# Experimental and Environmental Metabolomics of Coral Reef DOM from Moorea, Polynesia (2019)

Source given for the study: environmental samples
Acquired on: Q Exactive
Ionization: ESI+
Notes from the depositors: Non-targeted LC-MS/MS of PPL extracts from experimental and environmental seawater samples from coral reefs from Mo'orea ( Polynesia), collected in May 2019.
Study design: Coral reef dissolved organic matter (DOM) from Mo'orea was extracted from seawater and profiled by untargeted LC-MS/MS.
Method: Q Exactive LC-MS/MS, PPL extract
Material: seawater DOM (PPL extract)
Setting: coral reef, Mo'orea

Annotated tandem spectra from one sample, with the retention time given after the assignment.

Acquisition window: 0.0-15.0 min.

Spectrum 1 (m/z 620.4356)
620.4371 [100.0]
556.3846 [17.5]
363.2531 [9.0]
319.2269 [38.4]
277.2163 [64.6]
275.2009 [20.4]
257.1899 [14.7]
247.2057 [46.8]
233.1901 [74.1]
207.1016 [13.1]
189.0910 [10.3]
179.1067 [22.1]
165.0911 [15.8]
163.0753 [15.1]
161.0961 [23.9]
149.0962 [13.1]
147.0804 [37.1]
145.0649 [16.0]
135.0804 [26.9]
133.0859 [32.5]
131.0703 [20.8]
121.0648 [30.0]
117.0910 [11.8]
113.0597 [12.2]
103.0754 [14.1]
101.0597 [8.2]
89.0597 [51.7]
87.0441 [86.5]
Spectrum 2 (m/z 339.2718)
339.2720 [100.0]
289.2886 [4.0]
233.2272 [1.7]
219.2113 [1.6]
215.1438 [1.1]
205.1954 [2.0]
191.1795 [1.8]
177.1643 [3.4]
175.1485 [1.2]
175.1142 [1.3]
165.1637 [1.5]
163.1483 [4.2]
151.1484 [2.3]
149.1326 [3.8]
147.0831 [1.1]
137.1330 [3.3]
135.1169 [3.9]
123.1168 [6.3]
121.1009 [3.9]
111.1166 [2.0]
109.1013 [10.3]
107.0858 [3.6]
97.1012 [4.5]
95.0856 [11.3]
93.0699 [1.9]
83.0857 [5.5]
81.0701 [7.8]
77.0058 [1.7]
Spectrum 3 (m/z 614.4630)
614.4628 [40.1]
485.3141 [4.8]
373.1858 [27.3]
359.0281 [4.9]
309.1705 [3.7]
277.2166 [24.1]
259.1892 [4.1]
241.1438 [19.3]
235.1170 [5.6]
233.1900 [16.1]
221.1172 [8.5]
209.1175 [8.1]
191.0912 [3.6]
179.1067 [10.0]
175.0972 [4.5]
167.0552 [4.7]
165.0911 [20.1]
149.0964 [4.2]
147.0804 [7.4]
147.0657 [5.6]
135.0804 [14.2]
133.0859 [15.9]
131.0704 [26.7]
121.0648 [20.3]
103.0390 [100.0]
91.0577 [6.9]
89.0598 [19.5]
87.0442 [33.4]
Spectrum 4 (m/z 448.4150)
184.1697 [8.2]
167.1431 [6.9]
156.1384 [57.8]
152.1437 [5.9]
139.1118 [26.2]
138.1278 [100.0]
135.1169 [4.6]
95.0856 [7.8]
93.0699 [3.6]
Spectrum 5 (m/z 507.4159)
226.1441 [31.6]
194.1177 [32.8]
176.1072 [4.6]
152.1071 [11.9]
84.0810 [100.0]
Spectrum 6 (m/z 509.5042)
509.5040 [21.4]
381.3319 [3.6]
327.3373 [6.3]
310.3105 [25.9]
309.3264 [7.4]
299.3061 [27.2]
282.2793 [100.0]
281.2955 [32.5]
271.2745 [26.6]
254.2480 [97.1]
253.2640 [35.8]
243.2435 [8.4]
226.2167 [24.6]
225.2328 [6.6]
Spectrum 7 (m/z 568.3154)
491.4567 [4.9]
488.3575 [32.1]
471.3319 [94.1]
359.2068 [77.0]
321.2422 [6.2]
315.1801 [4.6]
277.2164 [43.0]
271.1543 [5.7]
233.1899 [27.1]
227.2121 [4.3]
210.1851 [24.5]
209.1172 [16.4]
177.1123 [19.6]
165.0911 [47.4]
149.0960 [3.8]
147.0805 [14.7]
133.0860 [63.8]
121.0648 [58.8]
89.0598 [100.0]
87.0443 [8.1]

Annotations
1 (620.4356): Composition C32H62NO10+; not identified further. Retention time: 10.8 min.
Fragment ions: 620.4371 precursor; 556.3846 C30H54NO8+ (C2H8O2 lost); 319.2269 C20H31O3+; 277.2163 C18H29O2+; 275.2009 C18H27O2+; 257.1899 C18H25O+; 247.2057 C17H27O+; 233.1901 C16H25O+; 207.1016 C12H15O3+; 189.0910 C12H13O2+; 179.1067 C11H15O2+; 165.0911 C10H13O2+; 163.0753 C10H11O2+; 161.0961 C11H13O+; 149.0962 C10H13O+; 147.0804 C10H11O+; 145.0649 C10H9O+; 135.0804 C9H11O+; 133.0859 C6H13O3+; 131.0703 C6H11O3+; 121.0648 C8H9O+; 117.0910 C6H13O2+; 113.0597 C6H9O2+; 103.0754 C5H11O2+; 101.0597 C5H9O2+; 89.0597 C4H9O2+; 87.0441 C4H7O2+
2 (339.2718): The ion is best explained as C21H39OS+. Retention time: 11.6 min.
Fragment ions: 339.2720 precursor; 289.2886 C21H37+ (H2OS lost); 233.2272 C17H29+; 219.2113 C16H27+; 205.1954 C15H25+; 191.1795 C14H23+; 177.1643 C13H21+; 175.1485 C13H19+; 165.1637 C12H21+; 163.1483 C12H19+; 151.1484 C11H19+; 149.1326 C11H17+; 147.0831 C7H15OS+; 137.1330 C10H17+; 135.1169 C10H15+; 123.1168 C9H15+; 121.1009 C9H13+; 111.1166 C8H15+; 109.1013 C8H13+; 107.0858 C8H11+; 97.1012 C7H13+; 95.0856 C7H11+; 93.0699 C7H9+; 83.0857 C6H11+; 81.0701 C6H9+; 77.0058 C2H5OS+
3 (614.4630): C34H64NO8+; most likely C34H60O8 as [M+NH4]+. No structure assigned. (p = 0.97). Retention time: 11.7 min.
Fragment ions: 614.4628 precursor; 373.1858 C18H29O8+; 277.2166 C18H29O2+; 241.1438 C13H21O4+; 235.1170 C10H19O6+; 233.1900 C16H25O+; 221.1172 C13H17O3+; 209.1175 C12H17O3+; 179.1067 C11H15O2+; 175.0972 C8H15O4+; 167.0552 C5H11O6+; 165.0911 C10H13O2+; 149.0964 C10H13O+; 147.0804 C10H11O+; 147.0657 C6H11O4+; 135.0804 C9H11O+; 131.0704 C6H11O3+; 121.0648 C8H9O+; 103.0390 C4H7O3+; 87.0442 C4H7O2+
4 (448.4150): Ion formula probably C29H54NO2+. (p = 0.57). Retention time: 13.0 min.
Fragment ions: 184.1697 C11H22NO+; 167.1431 C11H19O+; 156.1384 C9H18NO+; 152.1437 C10H18N+; 139.1118 C9H15O+; 138.1278 C9H16N+; 135.1169 C10H15+; 95.0856 C7H11+
5 (507.4159): Ion formula probably C30H55N2O4+. (p = 0.63). Retention time: 11.6 min.
Fragment ions: 226.1441 C12H20NO3+; 194.1177 C11H16NO2+; 176.1072 C11H14NO+; 152.1071 C9H14NO+; 84.0810 C5H10N+
6 (509.5042): C32H65N2O2+; most likely C32H64N2O2 as [M+H]+. No structure assigned. Class: Fatty Acyls. (p = 0.94). Retention time: 12.6 min.
Fragment ions: 509.5040 precursor; 327.3373 C20H43N2O+; 310.3105 C20H40NO+; 309.3264 C20H41N2+; 299.3061 C18H39N2O+; 282.2793 C18H36NO+; 281.2955 C18H37N2+; 271.2745 C16H35N2O+; 254.2480 C16H32NO+; 253.2640 C16H33N2+; 243.2435 C14H31N2O+; 226.2167 C14H28NO+; 225.2328 C14H29N2+
Candidates for C32H64N2O2 [M+H]+, with the chance of each: N-[2-(tetradecanoylamino)ethyl]hexadecanamide, CCCCCCCCCCCCCCCC(=O)NCCNC(=O)CCCCCCCCCCCCC 50%; none of these 50%
7 (568.3154): Composition C26H50NO10S+; not identified further. Class: Benzene and substituted derivatives. Retention time: 12.1 min.
Fragment ions: 488.3575 C26H50NO7+ (SO3 lost); 471.3319 C26H47O7+ (H3NO3S lost); 359.2068 C18H31O7+; 321.2422 C20H33O3+; 315.1801 C16H27O6+; 277.2164 C18H29O2+; 271.1543 C14H23O5+; 233.1899 C16H25O+; 210.1851 C13H24NO+; 209.1172 C12H17O3+; 177.1123 C8H17O4+; 165.0911 C10H13O2+; 147.0805 C10H11O+; 133.0860 C6H13O3+; 121.0648 C8H9O+; 89.0598 C4H9O2+; 87.0443 C4H7O2+
